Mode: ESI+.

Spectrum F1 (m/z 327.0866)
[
x=89.0384 y=0.07 = C7H5+
x=91.0539 y=0.10 = C7H7+
x=95.0489 y=0.04 = C6H7O+
x=102.0462 y=0.05
x=107.0489 y=0.13 = C7H7O+
x=117.0332 y=0.13 = C8H5O+
x=119.0490 y=0.28 = C8H7O+
x=123.0439 y=0.87 = C7H7O2+
x=130.0412 y=0.18 = C9H6O+•
x=131.0490 y=0.13 = C9H7O+ (C9H8O5 lost)
x=133.0283 y=0.50 = C8H5O2+ (C10H10O4 lost)
x=135.0440 y=0.72 = C8H7O2+ (C10H8O4 lost)
x=136.0518 y=0.56 = C8H8O2+•
x=137.0597 y=0.08 = C8H9O2+ (C10H6O4 lost)
x=145.0284 y=0.15 = C9H5O2+ (C9H10O4 lost)
x=146.0363 y=0.05
x=147.0441 y=1.00 = C9H7O2+ (C9H8O4 lost)
x=148.0519 y=0.97 = C9H8O2+•
x=151.0388 y=0.08 = C8H7O3+ (C10H8O3 lost)
x=161.0233 y=0.11 = C9H5O3+ (C9H10O3 lost)
x=163.0390 y=0.88 = C9H7O3+ (C9H8O3 lost)
x=187.0396 y=0.08 = C11H7O3+ (C7H8O3 lost)
]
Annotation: C18H15O6+; most likely C18H14O6 as [M+H]+. No structure assigned. Confidence 0.94. Elutes at 4.8 min.

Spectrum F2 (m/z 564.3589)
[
x=87.0439 y=0.12 = C4H7O2+
x=89.0595 y=1.00 = C4H9O2+ (*CCOCCO)
x=97.0283 y=0.22 = C5H5O2+
x=133.0860 y=0.43 = C6H13O3+ (*CCOCCOCCO)
x=177.1124 y=0.05 = C8H17O4+ (*CCOCCOCCOCCO)
x=205.0491 y=0.03
]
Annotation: Best structure, with high confidence: dodecaethylene glycol, OCCOCCOCCOCCOCCOCCOCCOCCOCCOCCOCCOCCO (C24H50O13, [M+NH4]+). Likely class: Organooxygen compounds. Confidence 0.95. Elutes at 4.7 min.
Possible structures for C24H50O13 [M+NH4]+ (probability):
0.95 dodecaethylene glycol, OCCOCCOCCOCCOCCOCCOCCOCCOCCOCCOCCOCCO
0.05 not listed

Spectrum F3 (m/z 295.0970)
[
x=68.9970 y=0.05 = C3HO2+
x=103.0541 y=0.06 = C8H7+ (C10H8O4 lost)
x=107.0491 y=0.12 = C7H7O+ (C11H8O3 lost)
x=123.0440 y=0.14 = C7H7O2+ (C11H8O2 lost)
x=129.0697 y=0.27 = C10H9+ (C8H6O4 lost)
x=131.0492 y=0.04
x=135.0441 y=0.26 = C8H7O2+ (C10H8O2 lost)
x=147.0439 y=0.06 = C9H7O2+ (C9H8O2 lost)
x=157.0648 y=0.77 = C11H9O+ (C7H6O3 lost)
x=160.0535 y=0.03
x=173.0601 y=0.09 = C11H9O2+ (C7H6O2 lost)
x=179.0861 y=0.05 = C14H11+ (C4H4O4 lost)
x=185.0598 y=1.00 = C12H9O2+ (C6H6O2 lost)
x=186.0674 y=0.25 = C12H10O2+•
x=202.0770 y=0.04
x=203.0856 y=0.22 = C16H11+ (C2H4O4 lost)
x=231.0808 y=0.22 = C17H11O+ (CH2O2 + H2O lost)
x=234.0678 y=0.06
x=249.0916 y=0.17 = C17H13O2+ (CH2O2 lost)
x=277.0860 y=0.06 = C18H13O3+ (H2O lost)
x=295.0968 y=0.25 = precursor
]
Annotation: C18H15O4+; most likely C18H14O4 as [M+H]+. No structure assigned. Confidence 0.79. Elutes at 4.8 min.
Possible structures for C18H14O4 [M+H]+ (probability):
0.06 Oc1ccc(C=Cc2cc(O)c3c(O)cccc3c2)cc1O (in silico)
0.04 Oc1ccc(C=Cc2cc(O)c(O)c3ccccc23)cc1O (in silico)
0.90 not listed

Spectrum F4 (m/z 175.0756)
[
x=53.9389 y=0.06
x=55.0178 y=0.11 = C3H3O+ (C8H8O lost)
x=55.9343 y=0.03
x=68.9972 y=0.03
x=91.0541 y=0.21 = C7H7+ (C4H4O2 lost)
x=105.0697 y=0.44 = C8H9+ (C3H2O2 lost)
x=117.0698 y=0.05 = C9H9+ (C2H2O2 lost)
x=119.0492 y=0.08 = C8H7O+ (C3H4O lost)
x=119.0856 y=0.15 = C9H11+ (C2O2 lost)
x=128.0620 y=0.37 = C10H8+•
x=129.0699 y=1.00 = C10H9+ (CH2O2 lost)
x=132.0569 y=0.05
x=145.0649 y=0.09 = C10H9O+ (CH2O lost)
x=147.0447 y=0.04
x=147.0804 y=0.06 = C10H11O+ (CO lost)
x=157.0649 y=0.13 = C11H9O+ (H2O lost)
x=160.0520 y=0.29 = C10H8O2+•
x=175.0756 y=0.15 = precursor
]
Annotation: Composition C11H11O2+; not identified further. Confidence 1.00. Elutes at 4.8 min.

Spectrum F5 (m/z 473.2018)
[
x=67.0540 y=0.10 = C5H7+
x=85.0282 y=0.10 = C4H5O2+
x=85.0645 y=0.12 = C5H9O+
x=95.0853 y=1.00 = C7H11+
x=97.0280 y=0.06 = C5H5O2+
x=105.0175 y=0.05 = C3H5O4+
x=107.0854 y=0.10 = C8H11+
x=109.0282 y=0.05 = C6H5O2+
x=113.0595 y=0.08 = C6H9O2+
x=119.0855 y=0.17 = C9H11+
x=121.1010 y=0.08 = C9H13+
x=123.0803 y=0.29 = C8H11O+
x=127.0390 y=0.07 = C6H7O3+
x=135.1167 y=0.24 = C10H15+
x=147.1169 y=0.10 = C11H15+
x=149.0961 y=0.36 = C10H13O+
x=151.1482 y=0.07 = C11H19+
x=161.1326 y=0.19 = C12H17+
x=165.1279 y=0.11 = C11H17O+
x=179.1426 y=0.05 = C12H19O+
x=189.1275 y=0.20 = C13H17O+
x=207.1382 y=0.26 = C13H19O2+
]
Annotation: Composition C22H33O11+; not identified further. Confidence 0.99. Elutes at 4.7 min.

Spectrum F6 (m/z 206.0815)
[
x=55.9343 y=0.04
x=91.0542 y=0.05 = C7H7+ (C4H5NO3 lost)
x=93.0698 y=0.08 = C7H9+ (C4H3NO3 lost)
x=103.0540 y=0.28 = C8H7+ (C3H5NO3 lost)
x=118.0651 y=0.24 = C8H8N+ (C3H4O3 lost)
x=120.0807 y=1.00 = C8H10N+ (C3H2O3 lost)
x=128.0493 y=0.03
x=146.0600 y=0.07 = C9H8NO+ (C2H4O2 lost)
]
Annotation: Composition C11H12NO3+; not identified further. Confidence 1.00. Elutes at 4.5 min.
Possible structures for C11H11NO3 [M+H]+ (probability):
0.12 3-(2,3-dihydroindol-1-yl)-3-oxopropanoic acid, O=C(O)CC(=O)N1CCc2ccccc21
0.03 O=C(O)CC(=O)NC=Cc1ccccc1 (in silico)
0.85 not listed

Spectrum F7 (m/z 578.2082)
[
x=81.0334 y=0.20 = C5H5O+
x=85.0282 y=1.00 = C4H5O2+
x=87.0075 y=0.30 = C3H3O3+
x=97.0282 y=0.74 = C5H5O2+
x=99.0439 y=0.25 = C5H7O2+
x=105.0181 y=0.32 = C3H5O4+
x=109.0283 y=0.42 = C6H5O2+
x=123.0438 y=0.07 = C7H7O2+
x=127.0388 y=0.67 = C6H7O3+
x=129.0183 y=0.07 = C5H5O4+
x=145.0497 y=0.19 = C6H9O4+
x=159.0289 y=0.35 = C6H7O5+
x=161.0593 y=0.04
x=175.0757 y=0.10 = C11H11O2+
x=217.0862 y=0.05 = C13H13O3+
x=231.0503 y=0.10 = C9H11O7+
x=241.0853 y=0.03
x=259.0968 y=0.04 = C15H15O4+
]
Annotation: C24H36NO15+; most likely C24H32O15 as [M+NH4]+. No structure assigned. Confidence 0.98. Elutes at 4.8 min.

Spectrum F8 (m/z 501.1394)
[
x=83.0491 y=0.03 = C5H7O+
x=111.0439 y=0.04
x=123.0437 y=0.33
x=147.0435 y=0.06
x=161.0599 y=0.03
x=163.0390 y=0.09 = C9H7O3+
x=167.0336 y=0.07
x=173.0600 y=0.04
x=177.0560 y=0.04
x=187.0387 y=0.16
x=217.0498 y=0.06
x=235.0754 y=0.22 = C16H11O2+
x=253.0836 y=0.03
x=255.0655 y=0.07
x=263.0703 y=0.47 = C17H11O3+
x=265.0871 y=0.04
x=281.0811 y=0.38 = C17H13O4+
x=283.0974 y=0.07
x=309.0760 y=1.00 = C18H13O5+ (C7H12O6 lost)
x=327.0863 y=0.18 = C18H15O6+ (C7H10O5 lost)
]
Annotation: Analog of Chlorogenic Acid (O=C(C=Cc1ccc(O)c(O)c1)OC1CC(O)(C(=O)O)CC(O)C1O); mass difference +146.0368, +C9H6O2. So [M+H]+ of C25H24O11. The link is tentative. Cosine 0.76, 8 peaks. Elutes at 5.0 min.

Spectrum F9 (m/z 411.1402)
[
x=69.0334 y=0.06 = C4H5O+
x=71.0491 y=0.05 = C4H7O+
x=81.0334 y=0.21 = C5H5O+
x=99.0439 y=0.08 = C5H7O2+
x=117.0547 y=0.03
x=175.0868 y=0.12 = C10H11N2O+
x=191.0815 y=1.00 = C10H11N2O2+
x=289.1186 y=0.04
x=307.1293 y=0.08 = C15H19N2O5+ (C3H4O4 lost)
]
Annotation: C18H23N2O9+; most likely C18H22N2O9 as [M+H]+. No structure assigned. Likely class: Diazanaphthalenes. Confidence 0.96. Elutes at 4.5 min.
Possible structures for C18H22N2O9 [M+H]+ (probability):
0.19 Cc1cc2[nH]c(=O)c(=O)n(CC(O)C(O)C(O)COC(=O)CC(=O)O)c2cc1C (in silico)
0.81 not listed

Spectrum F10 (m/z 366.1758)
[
x=61.0284 y=0.06 = C2H5O2+
x=69.0333 y=0.34 = C4H5O+
x=71.0491 y=0.03
x=73.0283 y=0.04 = C3H5O2+
x=81.0334 y=0.20 = C5H5O+
x=85.0282 y=1.00 = C4H5O2+
x=87.0075 y=0.44 = C3H3O3+
x=97.0283 y=0.33 = C5H5O2+
x=99.0439 y=0.13 = C5H7O2+
x=105.0181 y=0.40 = C3H5O4+
x=109.0283 y=0.32 = C6H5O2+
x=127.0389 y=0.42 = C6H7O3+
x=129.0185 y=0.04
x=145.0497 y=0.05 = C6H9O4+
x=159.0288 y=0.09 = C6H7O5+
]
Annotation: C15H28NO9+; most likely C15H24O9 as [M+NH4]+. No structure assigned. Confidence 0.98. Elutes at 4.9 min.
Possible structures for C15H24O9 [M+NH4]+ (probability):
0.43 CCC=CCCOC1OC(COC(=O)CC(=O)O)C(O)C(O)C1O
0.57 not listed

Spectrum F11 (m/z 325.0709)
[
x=69.0698 y=0.04
x=77.0386 y=0.04 = C6H5+
x=79.0541 y=0.34 = C6H7+
x=89.0384 y=0.05 = C7H5+
x=91.0542 y=0.06 = C7H7+
x=95.0490 y=0.11 = C6H7O+
x=105.0334 y=0.04
x=107.0491 y=1.00 = C7H7O+
x=111.0440 y=0.05 = C6H7O2+
x=117.0338 y=0.09 = C8H5O+
x=119.0492 y=0.06 = C8H7O+
x=123.0445 y=0.04 = C7H7O2+
x=133.0284 y=0.05 = C8H5O2+ (C10H8O4 lost)
x=135.0442 y=0.34 = C8H7O2+ (C10H6O4 lost)
x=145.0287 y=0.15 = C9H5O2+ (C9H8O4 lost)
x=159.0445 y=0.06 = C10H7O2+ (C8H6O4 lost)
x=161.0229 y=0.05 = C9H5O3+ (C9H8O3 lost)
x=163.0392 y=0.44 = C9H7O3+ (C9H6O3 lost)
x=164.0471 y=0.04
x=173.0228 y=0.05
x=187.0391 y=0.06 = C11H7O3+ (C7H6O3 lost)
]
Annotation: Composition C18H13O6+; not identified further. Confidence 0.94. Elutes at 4.8 min.

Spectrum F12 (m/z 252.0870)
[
x=79.0541 y=0.13 = C6H7+ (C6H7NO5 lost)
x=93.0334 y=0.05 = C6H5O+ (C6H9NO4 lost)
x=103.0540 y=0.05 = C8H7+ (C4H7NO5 lost)
x=106.0651 y=0.04
x=107.0490 y=0.11 = C7H7O+ (C5H7NO4 lost)
x=112.0392 y=0.07 = C5H6NO2+ (C7H8O3 lost)
x=118.0651 y=0.11 = C8H8N+ (C4H6O5 lost)
x=120.0808 y=1.00 = C8H10N+ (C4H4O5 lost)
x=134.0601 y=0.35 = C8H8NO+ (C4H6O4 lost)
x=135.0441 y=0.11 = C8H7O2+ (C4H7NO3 lost)
x=146.0601 y=0.14 = C9H8NO+ (C3H6O4 lost)
x=160.0759 y=0.08 = C10H10NO+ (C2H4O4 lost)
x=162.0552 y=0.08 = C9H8NO2+ (C3H6O3 lost)
x=178.0865 y=0.12 = C10H12NO2+ (C2H2O3 lost)
x=188.0710 y=0.06 = C11H10NO2+ (CH2O2 + H2O lost)
]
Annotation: C12H14NO5+; most likely C12H13NO5 as [M+H]+. No structure assigned. Confidence 0.74. Elutes at 4.5 min.

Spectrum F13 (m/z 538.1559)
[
x=107.0490 y=0.15 = C7H7O+
x=111.0439 y=0.09 = C6H7O2+
x=119.0494 y=0.04
x=135.0441 y=0.14 = C8H7O2+
x=139.0390 y=0.37 = C7H7O3+
x=159.0442 y=0.07 = C10H7O2+
x=163.0391 y=0.35 = C9H7O3+
x=187.0391 y=0.80 = C11H7O3+
x=205.0496 y=0.05 = C11H9O4+
x=325.0709 y=1.00 = C18H13O6+
]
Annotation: Tentative composition C24H28NO13+. Confidence 0.73. Elutes at 4.8 min.

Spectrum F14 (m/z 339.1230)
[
x=81.0333 y=0.14 = C5H5O+
x=117.0337 y=0.11 = C8H5O+
x=119.0492 y=0.11 = C8H7O+
x=123.0440 y=0.11 = C7H7O2+
x=135.0440 y=0.14 = C8H7O2+
x=139.0388 y=0.22 = C7H7O3+
x=145.0284 y=0.61 = C9H5O2+ (C11H14O3 lost)
x=147.0441 y=0.26 = C9H7O2+ (C11H12O3 lost)
x=151.0391 y=0.09 = C8H7O3+ (C12H12O2 lost)
x=153.0548 y=0.28 = C8H9O3+ (C12H10O2 lost)
x=155.0860 y=0.20 = C12H11+ (C8H8O5 lost)
x=157.0648 y=0.16 = C11H9O+ (C9H10O4 lost)
x=165.0547 y=0.09 = C9H9O3+ (C11H10O2 lost)
x=173.0601 y=0.13 = C11H9O2+ (C9H10O3 lost)
x=177.0549 y=0.87 = C10H9O3+ (C10H10O2 lost)
x=183.0806 y=0.24 = C13H11O+ (C7H8O4 lost)
x=185.0600 y=0.61 = C12H9O2+ (C8H10O3 lost)
x=186.0677 y=0.42 = C12H10O2+•
x=187.0760 y=0.09 = C12H11O2+ (C8H8O3 lost)
x=195.0807 y=0.09 = C14H11O+ (C6H8O4 lost)
x=201.0911 y=1.00 = C13H13O2+ (C7H6O3 lost)
x=213.0909 y=0.15 = C14H13O2+ (C6H6O3 lost)
]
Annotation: Composition C20H19O5+; not identified further. Confidence 0.99. Elutes at 5.0 min.

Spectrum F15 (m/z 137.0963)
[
x=53.0385 y=0.07 = C4H5+ (C5H8O lost)
x=53.9389 y=0.09
x=55.0179 y=0.07 = C3H3O+ (C6H10 lost)
x=55.0543 y=0.09 = C4H7+ (C5H6O lost)
x=65.0385 y=0.22 = C5H5+ (C4H8O lost)
x=67.0541 y=0.36 = C5H7+ (C4H6O lost)
x=79.0541 y=0.13 = C6H7+ (C3H6O lost)
x=81.0335 y=0.04
x=81.0697 y=0.16 = C6H9+ (C3H4O lost)
x=91.0541 y=1.00 = C7H7+ (C2H6O lost)
x=94.0413 y=0.08
x=95.0489 y=0.06 = C6H7O+ (C3H6 lost)
x=95.0857 y=0.07 = C7H11+ (C2H2O lost)
x=107.0490 y=0.07 = C7H7O+ (C2H6 lost)
x=109.0648 y=0.11 = C7H9O+ (C2H4 lost)
x=109.1008 y=0.04
x=119.0491 y=0.04
x=122.0724 y=0.08
x=137.0963 y=0.03 = precursor
]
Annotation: Composition C9H13O+; not identified further. Confidence 1.00. Elutes at 4.5 min.

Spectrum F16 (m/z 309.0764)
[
x=59.0491 y=0.16
x=89.0388 y=0.06 = C7H5+
x=91.0541 y=0.06 = C7H7+
x=117.0334 y=0.08 = C8H5O+ (C10H8O4 lost)
x=119.0490 y=0.12 = C8H7O+ (C10H6O4 lost)
x=123.0439 y=0.06 = C7H7O2+ (C11H6O3 lost)
x=130.0412 y=0.07
x=135.0443 y=0.34 = C8H7O2+ (C10H6O3 lost)
x=136.0511 y=0.08
x=145.0286 y=0.24 = C9H5O2+ (C9H8O3 lost)
x=147.0441 y=1.00 = C9H7O2+ (C9H6O3 lost)
x=148.0522 y=0.30 = C9H8O2+•
x=163.0390 y=0.43 = C9H7O3+ (C9H6O2 lost)
x=177.0543 y=0.11 = C10H9O3+ (C8H4O2 lost)
x=179.0855 y=0.07 = C14H11+ (C4H2O5 lost)
x=189.0711 y=0.10
x=199.0402 y=0.07
x=207.0802 y=0.08 = C15H11O+ (C3H2O4 lost)
x=217.0667 y=0.05
x=235.0761 y=0.30
x=263.0712 y=0.10
]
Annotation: Composition C18H13O5+; not identified further. Confidence 1.00. Elutes at 4.7 min.

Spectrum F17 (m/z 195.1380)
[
x=55.0177 y=0.12 = C3H3O+ (C9H16O lost)
x=55.0542 y=0.10 = C4H7+ (C8H12O2 lost)
x=59.0490 y=0.12 = C3H7O+ (C9H12O lost)
x=67.0541 y=0.27 = C5H7+ (C7H12O2 lost)
x=69.0333 y=0.15 = C4H5O+ (C8H14O lost)
x=69.0696 y=0.09 = C5H9+ (C7H10O2 lost)
x=71.0490 y=0.08 = C4H7O+ (C8H12O lost)
x=79.0542 y=0.12 = C6H7+ (C6H12O2 lost)
x=81.0697 y=0.21 = C6H9+ (C6H10O2 lost)
x=83.0490 y=0.13 = C5H7O+ (C7H12O lost)
x=91.0541 y=0.16 = C7H7+ (C5H12O2 lost)
x=93.0697 y=0.38 = C7H9+ (C5H10O2 lost)
x=95.0491 y=0.08 = C6H7O+ (C6H12O lost)
x=95.0854 y=0.53 = C7H11+ (C5H8O2 lost)
x=105.0697 y=0.09 = C8H9+ (C4H10O2 lost)
x=107.0854 y=0.42 = C8H11+ (C4H8O2 lost)
x=109.1011 y=0.24 = C8H13+ (C4H6O2 lost)
x=119.0855 y=0.21 = C9H11+ (C3H8O2 lost)
x=121.1011 y=0.16 = C9H13+ (C3H6O2 lost)
x=135.0804 y=0.17 = C9H11O+ (C3H8O lost)
x=135.1169 y=0.21 = C10H15+ (C2H4O2 lost)
x=137.0961 y=1.00 = C9H13O+ (C3H6O lost)
]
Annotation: Composition C12H19O2+; not identified further. Confidence 1.00. Elutes at 4.8 min.

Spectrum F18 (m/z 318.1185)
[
x=60.0442 y=0.15 = C2H6NO+
x=68.0493 y=0.05 = C4H6N+
x=69.0332 y=0.08 = C4H5O+
x=84.0442 y=0.25 = C4H6NO+
x=85.0282 y=0.14 = C4H5O2+
x=96.0442 y=0.14 = C5H6NO+
x=97.0282 y=1.00 = C5H5O2+
x=99.0438 y=0.11 = C5H7O2+
x=102.0549 y=0.03
x=103.0387 y=0.10 = C4H7O3+
x=109.0282 y=0.11 = C6H5O2+
x=114.0548 y=0.18 = C5H8NO2+
x=127.0388 y=0.14 = C6H7O3+ (C7H13NO5 lost)
x=138.0550 y=0.83 = C7H8NO2+ (C6H12O6 lost)
x=156.0655 y=0.04 = C7H10NO3+ (C6H10O5 lost)
x=174.0765 y=0.05 = C7H12NO4+ (C6H8O4 lost)
]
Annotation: Composition C13H20NO8+; not identified further. Confidence 0.99. Elutes at 4.7 min.

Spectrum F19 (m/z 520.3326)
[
x=87.0442 y=0.10 = C4H7O2+
x=89.0596 y=1.00 = C4H9O2+ (*CCOCCO)
x=133.0861 y=0.34 = C6H13O3+ (*CCOCCOCCO)
x=173.0596 y=0.07 = C11H9O2+
x=183.0360 y=0.04
x=187.0385 y=0.05 = C11H7O3+
x=265.0872 y=0.06
x=283.1007 y=0.06
x=513.4548 y=0.05
]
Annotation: Best structure, with high confidence: undecaethylene glycol, OCCOCCOCCOCCOCCOCCOCCOCCOCCOCCOCCO (C22H46O12, [M+NH4]+). Likely class: Organooxygen compounds. Confidence 0.92. Elutes at 4.5 min.
Possible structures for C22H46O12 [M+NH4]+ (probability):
0.92 undecaethylene glycol, OCCOCCOCCOCCOCCOCCOCCOCCOCCOCCOCCO
0.08 not listed

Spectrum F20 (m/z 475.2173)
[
x=69.0332 y=0.07 = C4H5O+
x=85.0281 y=0.07 = C4H5O2+
x=95.0852 y=0.07 = C7H11+
x=97.1010 y=0.04 = C7H13+
x=99.0800 y=0.08 = C6H11O+
x=107.0852 y=0.13 = C8H11+
x=109.1009 y=0.07 = C8H13+
x=121.1010 y=0.10 = C9H13+
x=125.0958 y=0.60 = C8H13O+
x=127.0390 y=0.04 = C6H7O3+
x=133.1014 y=0.05 = C10H13+
x=135.0802 y=0.09 = C9H11O+
x=135.1170 y=0.04 = C10H15+
x=137.0958 y=0.05 = C9H13O+
x=149.0960 y=1.00 = C10H13O+
x=149.1324 y=0.10 = C11H17+
x=151.1115 y=0.18 = C10H15O+
x=153.0909 y=0.18 = C9H13O2+
x=163.1481 y=0.12 = C12H19+
x=173.1330 y=0.08 = C13H17+
x=191.1430 y=0.43 = C13H19O+
x=209.1538 y=0.78 = C13H21O2+
]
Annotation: Composition C22H35O11+; not identified further. Confidence 1.00. Elutes at 4.6 min.

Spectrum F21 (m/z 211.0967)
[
x=67.0540 y=0.41 = C5H7+ (C6H8O4 lost)
x=68.9969 y=0.11 = C3HO2+ (C8H14O2 lost)
x=69.0334 y=0.09 = C4H5O+ (C7H10O3 lost)
x=79.0539 y=0.18 = C6H7+ (C5H8O4 lost)
x=81.0697 y=0.28 = C6H9+ (C5H6O4 lost)
x=91.0539 y=0.37 = C7H7+ (C4H8O4 lost)
x=93.0701 y=0.06 = C7H9+ (C4H6O4 lost)
x=95.0490 y=1.00 = C6H7O+ (C5H8O3 lost)
x=109.0282 y=0.14 = C6H5O2+ (C5H10O2 lost)
x=109.0645 y=0.31 = C7H9O+ (C4H6O3 lost)
x=113.0240 y=0.06 = C5H5O3+ (C6H10O lost)
x=119.0489 y=0.11 = C8H7O+ (C3H8O3 lost)
x=123.0438 y=0.13 = C7H7O2+ (C4H8O2 lost)
x=129.1611 y=0.06
x=137.0598 y=0.08 = C8H9O2+ (C3H6O2 lost)
x=139.0387 y=0.07 = C7H7O3+ (C4H8O lost)
x=141.0177 y=0.08 = C6H5O4+ (C5H10 lost)
]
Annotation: Composition C11H15O4+; not identified further. Confidence 1.00. Elutes at 4.6 min.

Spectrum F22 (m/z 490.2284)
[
x=69.0339 y=0.07 = C4H5O+
x=85.0287 y=0.27 = C4H5O2+
x=93.0700 y=0.09 = C7H9+
x=95.0858 y=0.08 = C7H11+
x=97.0291 y=0.06 = C5H5O2+
x=105.0702 y=0.09 = C8H9+
x=107.0859 y=0.85 = C8H11+
x=121.1017 y=0.09 = C9H13+
x=130.8435 y=0.06
x=131.0860 y=1.00 = C10H11+
x=137.0968 y=0.10 = C9H13O+
x=144.8318 y=0.05
x=145.1012 y=0.08 = C11H13+
x=147.1177 y=0.24
x=149.0967 y=0.31 = C10H13O+
x=189.1286 y=0.51
x=207.1387 y=0.12 = C13H19O2+
]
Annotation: C22H36NO11+; most likely C22H32O11 as [M+NH4]+. No structure assigned. Confidence 0.97. Elutes at 4.8 min.

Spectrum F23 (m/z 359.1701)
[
x=62.9588 y=0.06
x=81.9765 y=0.06
x=85.0283 y=0.14 = C4H5O2+
x=105.0697 y=0.06 = C8H9+
x=107.0855 y=0.46 = C8H11+
x=119.0854 y=0.07 = C9H11+
x=133.1014 y=0.20 = C10H13+
x=149.0954 y=0.13 = C10H13O+
x=151.1120 y=0.14 = C10H15O+
x=161.0957 y=0.10 = C11H13O+ (C6H14O7 lost)
x=167.1070 y=0.25 = C10H15O2+ (C7H12O6 lost)
x=179.1071 y=0.43 = C11H15O2+ (C6H12O6 lost)
x=197.1175 y=1.00 = C11H17O3+ (C6H10O5 lost)
x=203.2543 y=0.06
x=265.7189 y=0.06
x=348.8944 y=0.06
]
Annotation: C17H27O8+; most likely C17H26O8 as [M+H]+. No structure assigned. Confidence 0.98. Elutes at 4.5 min.

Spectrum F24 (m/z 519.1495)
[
x=123.0440 y=0.25 = C7H7O2+
x=131.0491 y=0.05 = C9H7O+
x=133.0284 y=0.07 = C8H5O2+
x=135.0441 y=0.22 = C8H7O2+
x=136.0520 y=0.15 = C8H8O2+•
x=145.0285 y=0.04 = C9H5O2+
x=147.0441 y=0.67 = C9H7O2+
x=148.0520 y=0.43 = C9H8O2+•
x=149.0597 y=0.16 = C9H9O2+
x=151.0390 y=0.07 = C8H7O3+
x=161.0233 y=0.06 = C9H5O3+
x=163.0390 y=1.00 = C9H7O3+
x=164.0470 y=0.10 = C9H8O3+•
x=187.0393 y=0.11 = C11H7O3+
x=199.0387 y=0.04 = C12H7O3+
x=217.0499 y=0.05 = C12H9O4+
x=263.0703 y=0.05 = C17H11O3+
x=279.0655 y=0.08 = C17H11O4+
x=291.0662 y=0.07
x=297.0763 y=0.27 = C17H13O5+
x=309.0762 y=0.72 = C18H13O5+
x=327.0861 y=0.28 = C18H15O6+ (C7H12O6 lost)
]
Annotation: C25H27O12+; most likely C25H26O12 as [M+H]+. No structure assigned. Confidence 0.82. Elutes at 4.8 min.

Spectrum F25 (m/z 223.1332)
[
x=55.0541 y=0.18 = C4H7+ (C9H12O3 lost)
x=67.0541 y=0.11 = C5H7+ (C8H12O3 lost)
x=79.0540 y=0.16 = C6H7+ (C7H12O3 lost)
x=81.0697 y=0.23 = C6H9+ (C7H10O3 lost)
x=83.0490 y=0.20 = C5H7O+ (C8H12O2 lost)
x=91.0541 y=0.20 = C7H7+ (C6H12O3 lost)
x=93.0697 y=1.00 = C7H9+ (C6H10O3 lost)
x=95.0490 y=0.12 = C6H7O+ (C7H12O2 lost)
x=95.0854 y=0.30 = C7H11+ (C6H8O3 lost)
x=105.0698 y=0.09 = C8H9+ (C5H10O3 lost)
x=107.0854 y=0.48 = C8H11+ (C5H8O3 lost)
x=109.0645 y=0.10 = C7H9O+ (C6H10O2 lost)
x=109.1010 y=0.11 = C8H13+ (C5H6O3 lost)
x=111.0804 y=0.11 = C7H11O+ (C6H8O2 lost)
x=119.0854 y=0.15 = C9H11+ (C4H8O3 lost)
x=121.0647 y=0.09 = C8H9O+ (C5H10O2 lost)
x=121.1011 y=0.15 = C9H13+ (C4H6O3 lost)
x=135.0803 y=0.12 = C9H11O+ (C4H8O2 lost)
x=135.1169 y=0.35 = C10H15+ (C3H4O3 lost)
x=137.0961 y=0.54 = C9H13O+ (C4H6O2 lost)
x=159.1167 y=0.09 = C12H15+ (CH2O2 + H2O lost)
x=177.1278 y=0.10 = C12H17O+ (CH2O2 lost)
]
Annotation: C13H19O3+; most likely C13H18O3 as [M+H]+. No structure assigned. Confidence 0.93. Elutes at 4.8 min.

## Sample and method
Organism or sample type: Piper
Acquired on: Orbitrap ID-X
Preparation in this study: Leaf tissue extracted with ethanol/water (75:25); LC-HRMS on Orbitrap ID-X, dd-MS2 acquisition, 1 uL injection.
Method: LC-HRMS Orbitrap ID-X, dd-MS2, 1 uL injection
Extract: ethanol/water 75:25
Material: leaf
Study: Piper Plants LC-HRMS Screening
